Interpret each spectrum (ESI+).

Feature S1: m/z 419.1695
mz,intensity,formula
369.1346,100,C21H21O6+
167.0703,93,C9H11O3+
401.1593,76,C22H25O7+
95.0853,64,C7H11+
109.0647,63,C7H9O+
107.0854,61,C8H11+
181.0500,59,C9H9O4+
401.2281,59,
105.0700,56,C8H9+
361.1997,52,
125.0960,50,
159.0804,46,C11H11O+
93.0698,43,C7H9+
81.0699,40,C6H9+
-> Tentative composition C22H27O8+. Observed at 3.7 min.

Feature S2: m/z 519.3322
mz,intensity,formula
519.3337,100,C30H47O7+ (precursor)
115.0754,58,C6H11O2+
159.1017,38,C8H15O3+
141.0910,12,C8H13O2+
97.0648,10,C6H9O+
273.1695,10,C14H25O5+
461.2868,5,
403.2468,5,C24H35O5+
125.0962,4,
251.1255,4,
501.3239,4,
107.0856,4,C8H11+
291.1931,3,
79.0544,3,C6H7+
-> Ion C30H47O7+; neutral C30H46O7, RDBE 8; structure open. Observed at 4.9 min.

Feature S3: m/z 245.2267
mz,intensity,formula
245.2265,100,C18H29+ (precursor)
147.1167,40,C11H15+
133.1011,39,C10H13+
95.0856,33,C7H11+
161.1328,29,C12H17+
81.0700,29,C6H9+
119.0855,28,C9H11+
121.1010,25,
175.1479,24,C13H19+
107.0855,22,C8H11+
149.1323,22,C11H17+
93.0699,21,C7H9+
109.1012,21,C8H13+
105.0699,18,C8H9+
-> The ion is C18H29+. Observed at 6.1 min.

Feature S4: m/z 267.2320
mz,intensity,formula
203.1794,100,C15H23+
221.1900,75,C15H25O+
81.0701,75,C6H9+
95.0855,68,C7H11+
109.1012,56,C8H13+
133.1014,45,C10H13+
119.0856,43,C9H11+
147.1169,41,
121.1012,38,
123.1168,37,C9H15+
97.1012,33,C7H13+
83.0859,32,C6H11+
105.0701,25,C8H9+
161.1332,24,
-> The ion is C17H31O2+. Observed at 6.7 min.

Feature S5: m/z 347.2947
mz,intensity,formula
95.0855,100,C7H11+
81.0701,77,C6H9+
109.1013,67,C8H13+
93.0699,60,C7H9+
107.0856,53,C8H11+
121.1012,53,
89.0596,50,
123.1165,44,C9H15+
85.0649,42,C5H9O+
111.0804,40,C7H11O+
147.1163,38,C11H15+
119.0855,36,C9H11+
125.0960,36,
149.1325,35,C11H17+
-> The ion is C23H39O2+. Observed at 6.8 min.

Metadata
Organism listed for the study: Homo sapiens
Instrument: Q Exactive
Study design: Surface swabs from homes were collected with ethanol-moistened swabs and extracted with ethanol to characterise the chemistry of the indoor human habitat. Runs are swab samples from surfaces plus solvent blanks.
Setting: house
Material: surface swab
Extract: ethanol
Dataset: Homechem LCMS data
Tags: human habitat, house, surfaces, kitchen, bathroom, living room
